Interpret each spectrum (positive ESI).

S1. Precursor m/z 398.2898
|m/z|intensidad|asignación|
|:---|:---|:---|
|79.0543|9|C6H7+|
|81.0698|11|C6H9+|
|93.0698|12|C7H9+|
|105.0700|13|C8H9+|
|107.0854|22|C8H11+|
|119.0857|10|C9H11+|
|133.1011|10|C10H13+|
|145.1012|34|C11H13+|
|147.1166|19|C11H15+|
|157.1012|8|C12H13+|
|159.1170|22|C12H15+|
|171.1171|8|C13H15+|
|173.1325|12|C13H17+|
|253.1951|38||
|271.2046|12||
|327.2315|45|C22H31O2+|
|345.2420|100|C22H33O3+|
|363.2521|12||
ID: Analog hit: 3-Dehydrocholic acid | CC(CCC(=O)O)C1CCC2C3C(O)CC4CC(=O)CCC4(C)C3CC(O)C12C | [M+NH4]+ | delta -26.0157 | -C2H2. (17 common, 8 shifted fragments) Ion C22H40NO5+, neutral C22H36O5. The link is tentative. It comes off at 338 s.

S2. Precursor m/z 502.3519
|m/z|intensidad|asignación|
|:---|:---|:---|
|67.0543|33|C5H7+|
|69.0700|36|C5H9+|
|81.0697|61|C6H9+|
|93.0699|38|C7H9+|
|95.0854|28|C7H11+|
|105.0698|60|C8H9+|
|107.0852|41|C8H11+|
|109.1007|36|C8H13+|
|119.0857|33|C9H11+|
|133.1013|44|C10H13+|
|145.1010|66|C11H13+|
|147.1165|47|C11H15+|
|159.1164|38|C12H15+|
|161.1324|28|C12H17+|
|173.1318|36|C13H17+|
|201.1638|36|C15H21+|
|467.3143|100|C30H43O4+|
|485.3243|57|C30H45O5+|
ID: C30H48NO5+; most likely C30H44O5 as [M+NH4]+. No structure assigned. It comes off at 358 s.

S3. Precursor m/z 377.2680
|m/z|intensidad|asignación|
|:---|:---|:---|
|81.0698|9|C6H9+|
|93.0698|9|C7H9+|
|95.0854|13|C7H11+|
|105.0700|9|C8H9+|
|107.0855|12|C8H11+|
|119.0855|8|C9H11+|
|121.1011|8||
|133.1013|8|C10H13+|
|143.0853|6|C11H11+|
|145.1012|7|C11H13+|
|147.1169|6|C11H15+|
|171.1169|6|C13H15+|
|185.1326|6|C14H17+|
|241.1588|7||
|323.2369|18|C23H31O+|
|341.2473|14|C23H33O2+|
|359.2576|100|C23H35O3+|
|377.2669|6|precursor|
ID: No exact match. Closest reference: aphidicolin, CC1(CO)C(O)CCC2(C)C1CCC1CC3CC12CCC3(O)CO ([M+H-H2O]+ 321.2424), shifted by +56.0262 (+C3H4O). (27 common, 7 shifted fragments) That gives C23H37O4+. The formula is firmer than the structure. It comes off at 369 s.

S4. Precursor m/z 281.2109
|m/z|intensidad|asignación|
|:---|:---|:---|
|55.0544|83|C4H7+|
|67.0543|75|C5H7+|
|69.0699|94|C5H9+|
|79.0541|53|C6H7+|
|81.0698|100|C6H9+|
|83.0854|86|C6H11+|
|93.0698|73|C7H9+|
|95.0854|88|C7H11+|
|97.1012|54|C7H13+|
|107.0854|46|C8H11+|
|109.1012|41|C8H13+|
|119.0854|37|C9H11+|
|121.1011|79||
|133.1012|40|C10H13+|
|137.0962|32|C9H13O+|
|151.1118|35|C10H15O+|
|249.1845|99||
|281.2112|43|precursor|
ID: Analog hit: FA 18:2;O | [M+H-H2O]+ | delta +1.9793 | +O -CH2. (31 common, 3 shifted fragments) Ion formula C17H29O3+. The formula is firmer than the structure. It comes off at 373 s.

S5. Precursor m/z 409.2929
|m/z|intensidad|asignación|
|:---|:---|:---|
|67.0542|32|C5H7+|
|81.0698|50|C6H9+|
|93.0699|34|C7H9+|
|95.0856|39|C7H11+|
|105.0698|28|C8H9+|
|107.0853|39|C8H11+|
|109.1012|25|C8H13+|
|119.0856|33|C9H11+|
|121.1009|27||
|133.1012|42|C10H13+|
|147.1167|42|C11H15+|
|161.1319|36|C12H17+|
|255.2108|57||
|257.2260|85|C19H29+|
|331.2631|24|C22H35O2+|
|355.2629|100|C24H35O2+|
|356.2649|27||
|373.2739|50|C24H37O3+|
ID: C24H41O5+; most likely C24H40O5 as [M+H]+. No structure assigned. Likely class: Steroids and steroid derivatives. It comes off at 374 s.

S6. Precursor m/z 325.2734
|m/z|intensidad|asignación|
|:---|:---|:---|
|55.0545|37|C4H7+|
|57.0700|20|C4H9+|
|67.0542|44|C5H7+|
|69.0699|70|C5H9+|
|79.0539|26|C6H7+|
|81.0697|89|C6H9+|
|83.0855|67|C6H11+|
|93.0697|30|C7H9+|
|95.0854|100|C7H11+|
|97.1011|19|C7H13+|
|105.0698|15|C8H9+|
|107.0854|36|C8H11+|
|109.1011|75|C8H13+|
|121.1012|57||
|123.1167|33|C9H15+|
|135.1169|29|C10H15+|
|275.1997|16||
|307.2632|27|C20H35O2+|
ID: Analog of FA 18:2;O; mass difference +28.0313, +C2H4. 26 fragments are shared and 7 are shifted. Likely C20H36O3, observed as [M+H]+. Likely change: C2H4 more (chain two carbons longer, or two methyls). Treat the relationship as a lead only. It comes off at 386 s.

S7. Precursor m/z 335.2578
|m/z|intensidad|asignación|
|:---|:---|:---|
|55.0544|9|C4H7+|
|67.0541|5|C5H7+|
|69.0698|8|C5H9+|
|81.0697|7|C6H9+|
|93.0698|8|C7H9+|
|95.0853|15|C7H11+|
|105.0695|4|C8H9+|
|109.0649|17|C7H9O+|
|109.1010|7|C8H13+|
|121.1011|5||
|123.0803|35|C8H11O+|
|133.1011|4|C10H13+|
|137.0963|5|C9H13O+|
|151.1118|47|C10H15O+|
|179.1429|27|C12H19O+|
|279.1952|5||
|303.2306|4|C20H31O2+|
|335.2575|100|precursor|
ID: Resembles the [M+H]+ spectrum of FA 18:3 methyl ester (m/z 293.2475); the precursor differs by +C2H2O. 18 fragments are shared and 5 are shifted. Likely C21H34O3, observed as [M+H]+. The link is tentative. It comes off at 487 s.

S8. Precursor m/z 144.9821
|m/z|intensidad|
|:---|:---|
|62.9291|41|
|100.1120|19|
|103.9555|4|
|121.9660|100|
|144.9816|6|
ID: No annotation. It comes off at 490 s.

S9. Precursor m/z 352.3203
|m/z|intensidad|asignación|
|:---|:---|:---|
|62.0603|12|C2H8NO+|
|67.0542|10|C5H7+|
|69.0696|7|C5H9+|
|79.0541|8|C6H7+|
|81.0695|11|C6H9+|
|95.0853|11|C7H11+|
|121.0287|9||
|123.0440|8|C7H7O2+|
|130.0493|7||
|138.0912|8|C8H12NO+|
|150.0548|11||
|151.0389|15||
|179.0340|12||
|196.0599|11||
|316.1010|14||
|334.1124|9||
|334.3099|22|C22H40NO+|
|352.3204|100|precursor|
ID: [M+H]+ of NAE 20:2, C22H41NO2 (rule-based lipid annotation). It comes off at 511 s.

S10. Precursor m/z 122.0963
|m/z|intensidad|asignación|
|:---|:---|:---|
|56.0496|7|C3H6N+|
|104.0704|10||
|105.0699|11|C8H9+|
|122.0963|100|precursor|
ID: C8H12N+; most likely C8H11N as [M+H]+. No structure assigned. It comes off at 514 s.
Structure candidates for C8H11N [M+H]+, most likely first: 0.23 tricyclo[3.2.1.02,4]oct-6-en-3-amine, NC1C2C3C=CC(C3)C12; 0.12 Phenethylamine, NCCc1ccccc1; 0.05 3-azatricyclo[4.2.1.02,5]non-7-ene, C1=CC2CC1C1CNC21; 0.04 Phenylethylamine, CC(N)c1ccccc1; 0.56 not listed

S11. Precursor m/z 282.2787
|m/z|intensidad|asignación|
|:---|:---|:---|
|55.0544|5|C4H7+|
|57.0701|6|C4H9+|
|69.0699|5|C5H9+|
|72.0443|56|C3H6NO+|
|83.0854|7|C6H11+|
|114.0914|6|C6H12NO+|
|134.0959|10||
|184.8665|5||
|282.2790|100|precursor|
ID: Composition C18H36NO+; not identified further. It comes off at 517 s.

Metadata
Species: Mus musculus
Acquired on: Q Exactive
Sample: extract: 70% methanol; material: feces; genotype: Baat knockout
Study: BAAT knockout mouse metabolome
Accession: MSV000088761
